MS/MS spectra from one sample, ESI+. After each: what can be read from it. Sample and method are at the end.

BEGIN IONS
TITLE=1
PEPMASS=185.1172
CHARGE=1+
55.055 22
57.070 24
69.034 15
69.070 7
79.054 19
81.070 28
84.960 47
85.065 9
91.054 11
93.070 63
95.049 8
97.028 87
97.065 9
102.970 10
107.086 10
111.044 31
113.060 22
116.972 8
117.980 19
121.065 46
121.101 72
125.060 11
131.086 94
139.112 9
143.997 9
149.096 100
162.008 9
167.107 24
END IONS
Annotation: C10H17O3+; most likely C10H16O3 as [M+H]+. No structure assigned. Eluted at 3.1 min.
Peak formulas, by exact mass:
  167.107: C10H15O2+ loss of H2O
  149.096: C10H13O+ loss of 2 H2O
  139.112: C9H15O+ loss of CH2O2
  131.086: C10H11+ loss of 3 H2O
  125.060: C7H9O2+ loss of C3H8O
  121.101: C9H13+ loss of CH2O2 + H2O
  121.065: C8H9O+ loss of C2H8O2
  113.060: C6H9O2+ loss of C4H8O
  111.044: C6H7O2+ loss of C4H10O
  107.086: C8H11+ loss of C2H6O3
  97.065: C6H9O+ loss of C4H8O2
  97.028: C5H5O2+ loss of C5H12O
  95.049: C6H7O+ loss of C4H10O2
  93.070: C7H9+ loss of C3H8O3
  91.054: C7H7+ loss of C3H10O3
  85.065: C5H9O+ loss of C5H8O2
  81.070: C6H9+ loss of C4H8O3
  79.054: C6H7+ loss of C4H10O3
  69.070: C5H9+ loss of C5H8O3
  69.034: C4H5O+ loss of C6H12O2
  57.070: C4H9+ loss of C6H8O3
  55.055: C4H7+ loss of C6H10O3

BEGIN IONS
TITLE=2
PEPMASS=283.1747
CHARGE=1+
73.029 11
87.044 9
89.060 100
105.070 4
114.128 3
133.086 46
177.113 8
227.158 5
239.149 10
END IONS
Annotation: Hexaethylene glycol, C12H26O7, [M+H]+, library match (level 2). SMILES OCCOCCOCCOCCOCCOCCO. Class: Organooxygen compounds. Eluted at 3.2 min.
Peak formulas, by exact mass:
  239.149: C10H23O6+ loss of C2H4O
  177.113: C8H17O4+ loss of C4H10O3
  133.086: C6H13O3+ loss of C6H14O4
  89.060: C4H9O2+ loss of C8H18O5
  87.044: C4H7O2+ loss of C8H20O5

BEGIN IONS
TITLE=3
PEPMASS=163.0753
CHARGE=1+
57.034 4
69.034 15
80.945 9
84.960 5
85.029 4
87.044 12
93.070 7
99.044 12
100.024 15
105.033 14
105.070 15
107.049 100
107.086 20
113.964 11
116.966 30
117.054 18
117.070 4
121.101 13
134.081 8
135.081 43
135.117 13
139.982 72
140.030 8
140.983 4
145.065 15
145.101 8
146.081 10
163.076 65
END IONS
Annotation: Ion formula C10H11O2+; adduct and structure open. Eluted at 3.2 min.
Peak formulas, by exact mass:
  163.076: C10H11O2+ (precursor)
  145.065: C10H9O+ loss of H2O
  135.081: C9H11O+ loss of CO
  117.070: C9H9+ loss of CH2O2
  107.086: C8H11+ loss of C2O2
  107.049: C7H7O+ loss of C3H4O
  105.070: C8H9+ loss of C2H2O2
  105.033: C7H5O+ loss of C3H6O
  99.044: C5H7O2+ loss of C5H4
  93.070: C7H9+ loss of C3H2O2
  87.044: C4H7O2+ loss of C6H4
  85.029: C4H5O2+ loss of C6H6
  69.034: C4H5O+ loss of C6H6O
  57.034: C3H5O+ loss of C7H6O

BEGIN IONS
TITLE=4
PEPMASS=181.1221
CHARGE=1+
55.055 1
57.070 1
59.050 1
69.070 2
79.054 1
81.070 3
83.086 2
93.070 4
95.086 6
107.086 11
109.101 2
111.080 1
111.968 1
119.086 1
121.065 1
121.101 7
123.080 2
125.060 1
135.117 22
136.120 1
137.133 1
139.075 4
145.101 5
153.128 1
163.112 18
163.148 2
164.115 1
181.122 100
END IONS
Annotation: [M+H]+, C11H16O2, C12(C)CCCC(C)(C)C1=CC(=O)O2, Dihydroactinidiolide [level 2] A positional isomer or stereoisomer could give the same spectrum. Class: Organoheterocyclic compounds / Benzofurans. Eluted at 3.2 min.
Peak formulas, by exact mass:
  181.122: C11H17O2+ (precursor)
  163.112: C11H15O+ loss of H2O
  153.128: C10H17O+ loss of CO
  145.101: C11H13+ loss of 2 H2O
  139.075: C8H11O2+ loss of C3H6
  137.133: C10H17+ loss of CO2
  135.117: C10H15+ loss of CH2O2
  125.060: C7H9O2+ loss of C4H8
  123.080: C8H11O+ loss of C3H6O
  121.101: C9H13+ loss of C2H4O2
  121.065: C8H9O+ loss of C3H8O
  119.086: C9H11+ loss of C2H6O2
  109.101: C8H13+ loss of C3H4O2
  107.086: C8H11+ loss of C3H6O2
  95.086: C7H11+ loss of C4H6O2
  93.070: C7H9+ loss of C4H8O2
  83.086: C6H11+ loss of C5H6O2
  81.070: C6H9+ loss of C5H8O2
  79.054: C6H7+ loss of C5H10O2
  69.070: C5H9+ loss of C6H8O2
  59.050: C3H7O+ loss of C8H10O
  57.070: C4H9+ loss of C7H8O2
  55.055: C4H7+ loss of C7H10O2

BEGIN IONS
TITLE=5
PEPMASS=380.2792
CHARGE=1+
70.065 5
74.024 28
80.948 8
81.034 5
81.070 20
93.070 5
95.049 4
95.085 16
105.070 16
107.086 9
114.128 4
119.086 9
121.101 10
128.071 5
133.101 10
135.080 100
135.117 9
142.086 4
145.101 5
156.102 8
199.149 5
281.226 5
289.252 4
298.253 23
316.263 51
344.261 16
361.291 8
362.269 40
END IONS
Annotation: C22H38NO4+; most likely C22H37NO4 as [M+H]+. No structure assigned. Eluted at 3.2 min.
Peak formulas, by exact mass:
  362.269: C22H36NO3+ loss of H2O
  316.263: C21H34NO+ loss of CH2O2 + H2O
  298.253: C21H32N+ loss of CH6O4
  289.252: C20H33O+ loss of C2H5NO3
  281.226: C21H29+ loss of CH9NO4
  199.149: C15H19+ loss of C7H19NO4
  156.102: C8H14NO2+
  145.101: C11H13+
  142.086: C7H12NO2+
  135.117: C10H15+
  135.080: C9H11O+
  133.101: C10H13+
  128.071: C6H10NO2+
  121.101: C9H13+
  119.086: C9H11+
  114.128: C7H16N+
  107.086: C8H11+
  105.070: C8H9+
  95.085: C7H11+
  95.049: C6H7O+
  93.070: C7H9+
  81.070: C6H9+
  81.034: C5H5O+
  74.024: C2H4NO2+
  70.065: C4H8N+

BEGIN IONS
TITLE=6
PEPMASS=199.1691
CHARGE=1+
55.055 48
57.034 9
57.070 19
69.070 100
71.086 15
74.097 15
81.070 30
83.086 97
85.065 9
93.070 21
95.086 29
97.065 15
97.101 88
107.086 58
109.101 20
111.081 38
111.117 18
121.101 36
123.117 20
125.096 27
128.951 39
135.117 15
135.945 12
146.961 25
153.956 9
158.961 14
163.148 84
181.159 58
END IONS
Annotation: Ion formula C12H23O2+; adduct and structure open. Eluted at 3.2 min.
Peak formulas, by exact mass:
  181.159: C12H21O+ loss of H2O
  163.148: C12H19+ loss of 2 H2O
  135.117: C10H15+ loss of C2H8O2
  125.096: C8H13O+ loss of C4H10O
  123.117: C9H15+ loss of C3H8O2
  121.101: C9H13+ loss of C3H10O2
  111.117: C8H15+ loss of C4H8O2
  111.081: C7H11O+ loss of C5H12O
  109.101: C8H13+ loss of C4H10O2
  107.086: C8H11+ loss of C4H12O2
  97.101: C7H13+ loss of C5H10O2
  97.065: C6H9O+ loss of C6H14O
  95.086: C7H11+ loss of C5H12O2
  93.070: C7H9+ loss of C5H14O2
  85.065: C5H9O+ loss of C7H14O
  83.086: C6H11+ loss of C6H12O2
  81.070: C6H9+ loss of C6H14O2
  71.086: C5H11+ loss of C7H12O2
  69.070: C5H9+ loss of C7H14O2
  57.070: C4H9+ loss of C8H14O2
  57.034: C3H5O+ loss of C9H18O
  55.055: C4H7+ loss of C8H16O2
Structure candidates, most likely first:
  5-Dodecanolide, CCCCCCCC1CCCC(=O)O1 as [M+H]+ 0.30
  3-hydroxylauric acid, CCCCCCCCCC(O)CC(=O)O as [M+H-H2O]+ 0.03
  not listed 0.67

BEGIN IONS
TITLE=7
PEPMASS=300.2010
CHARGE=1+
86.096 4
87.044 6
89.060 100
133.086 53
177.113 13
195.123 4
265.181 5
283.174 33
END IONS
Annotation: Hexaethylene glycol, OCCOCCOCCOCCOCCOCCO; C12H26O7, [M+NH4]+. No standard was run. Likely class: Organooxygen compounds. Eluted at 3.2 min.
Peak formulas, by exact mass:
  195.123: C8H19O5+ loss of C4H11NO2
  133.086: C6H13O3+ loss of C6H17NO4
  89.060: C4H9O2+
  87.044: C4H7O2+
Structure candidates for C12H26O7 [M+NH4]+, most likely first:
  Hexaethylene glycol, OCCOCCOCCOCCOCCOCCO 0.92
  not listed 0.08

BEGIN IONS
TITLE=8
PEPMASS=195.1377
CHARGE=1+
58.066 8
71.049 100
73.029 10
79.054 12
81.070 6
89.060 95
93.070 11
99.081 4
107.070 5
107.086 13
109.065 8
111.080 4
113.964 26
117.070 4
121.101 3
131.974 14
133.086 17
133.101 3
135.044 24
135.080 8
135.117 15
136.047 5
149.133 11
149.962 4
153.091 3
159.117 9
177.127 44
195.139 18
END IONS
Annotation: C12H19O2+; most likely C12H18O2 as [M+H]+. No structure assigned. Eluted at 3.2 min.
Peak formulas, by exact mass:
  195.139: C12H19O2+ (precursor)
  177.127: C12H17O+ loss of H2O
  159.117: C12H15+ loss of 2 H2O
  149.133: C11H17+ loss of CH2O2
  135.117: C10H15+ loss of C2H4O2
  135.080: C9H11O+ loss of C3H8O
  117.070: C9H9+ loss of C3H10O2
  109.065: C7H9O+ loss of C5H10O
  107.086: C8H11+ loss of C4H8O2
  93.070: C7H9+ loss of C5H10O2
  81.070: C6H9+ loss of C6H10O2
  79.054: C6H7+ loss of C6H12O2
  73.029: C3H5O2+ loss of C9H14
  71.049: C4H7O+ loss of C8H12O

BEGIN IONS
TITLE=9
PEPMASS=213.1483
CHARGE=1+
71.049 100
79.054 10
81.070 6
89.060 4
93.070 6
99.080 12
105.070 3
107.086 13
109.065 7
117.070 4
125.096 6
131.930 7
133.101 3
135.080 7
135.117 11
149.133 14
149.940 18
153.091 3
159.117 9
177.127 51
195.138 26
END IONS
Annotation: C12H21O3+; most likely C12H20O3 as [M+H]+. No structure assigned. Eluted at 3.2 min.
Peak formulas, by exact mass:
  195.138: C12H19O2+ loss of H2O
  177.127: C12H17O+ loss of 2 H2O
  159.117: C12H15+ loss of 3 H2O
  149.133: C11H17+ loss of CH2O2 + H2O
  135.117: C10H15+ loss of C2H6O3
  135.080: C9H11O+ loss of C3H10O2
  125.096: C8H13O+ loss of C4H8O2
  109.065: C7H9O+ loss of C5H12O2
  107.086: C8H11+ loss of C4H10O3
  99.080: C6H11O+ loss of C6H10O2
  93.070: C7H9+ loss of C5H12O3
  81.070: C6H9+ loss of C6H12O3
  79.054: C6H7+ loss of C6H14O3
  71.049: C4H7O+ loss of C8H14O2

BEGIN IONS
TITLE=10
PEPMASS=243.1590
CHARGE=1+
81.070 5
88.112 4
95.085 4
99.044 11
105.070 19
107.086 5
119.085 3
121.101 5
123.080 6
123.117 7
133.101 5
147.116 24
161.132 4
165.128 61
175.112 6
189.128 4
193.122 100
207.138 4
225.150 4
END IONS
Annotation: C13H23O4+; most likely C13H22O4 as [M+H]+. No structure assigned. Eluted at 3.2 min.
Peak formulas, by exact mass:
  207.138: C13H19O2+ loss of 2 H2O
  193.122: C12H17O2+ loss of CH6O2
  175.112: C12H15O+ loss of CH8O3
  165.128: C11H17O+ loss of C2H6O3
  161.132: C12H17+ loss of CH6O4
  147.116: C11H15+ loss of C2H8O4
  133.101: C10H13+ loss of C3H10O4
  123.117: C9H15+ loss of C4H8O4
  123.080: C8H11O+ loss of C5H12O3
  121.101: C9H13+ loss of C4H10O4
  107.086: C8H11+ loss of C5H12O4
  105.070: C8H9+ loss of C5H14O4
  99.044: C5H7O2+ loss of C8H16O2
  81.070: C6H9+ loss of C7H14O4

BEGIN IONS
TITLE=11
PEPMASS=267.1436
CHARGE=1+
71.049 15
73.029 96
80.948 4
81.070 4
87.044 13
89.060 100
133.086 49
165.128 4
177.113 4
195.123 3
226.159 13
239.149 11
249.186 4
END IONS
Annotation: C11H23O7+; most likely C11H22O7 as [M+H]+. No structure assigned. Likely class: Carboxylic acids and derivatives. Eluted at 3.2 min.
Peak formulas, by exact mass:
  239.149: C10H23O6+ loss of CO
  133.086: C6H13O3+ loss of C5H10O4
  89.060: C4H9O2+ loss of C7H14O5
  87.044: C4H7O2+ loss of C7H16O5
  81.070: C6H9+ loss of C5H14O7
  73.029: C3H5O2+ loss of C8H18O5
  71.049: C4H7O+ loss of C7H16O6
Structure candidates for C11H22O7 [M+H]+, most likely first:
  O=COCCOCCOCCOCCOCCO (in silico) 0.22
  not listed 0.78

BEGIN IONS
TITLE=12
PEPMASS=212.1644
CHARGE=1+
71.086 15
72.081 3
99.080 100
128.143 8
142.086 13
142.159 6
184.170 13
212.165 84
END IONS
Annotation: Ion formula probably C12H22NO2+. Eluted at 3.2 min.
Peak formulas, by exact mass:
  212.165: C12H22NO2+ (precursor)
  184.170: C11H22NO+ loss of CO
  142.159: C9H20N+ loss of C3H2O2
  142.086: C7H12NO2+ loss of C5H10
  128.143: C8H18N+ loss of C4H4O2
  99.080: C6H11O+ loss of C6H11NO
  71.086: C5H11+ loss of C7H11NO2

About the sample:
Source given for the study: environmental samples
Instrument: Q Exactive
Preparation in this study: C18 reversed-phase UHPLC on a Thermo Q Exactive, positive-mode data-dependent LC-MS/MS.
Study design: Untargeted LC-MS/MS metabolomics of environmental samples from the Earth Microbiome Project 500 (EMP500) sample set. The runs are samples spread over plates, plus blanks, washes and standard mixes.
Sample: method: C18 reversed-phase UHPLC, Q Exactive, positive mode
Title: EMP 500 Metabolomics
Tags: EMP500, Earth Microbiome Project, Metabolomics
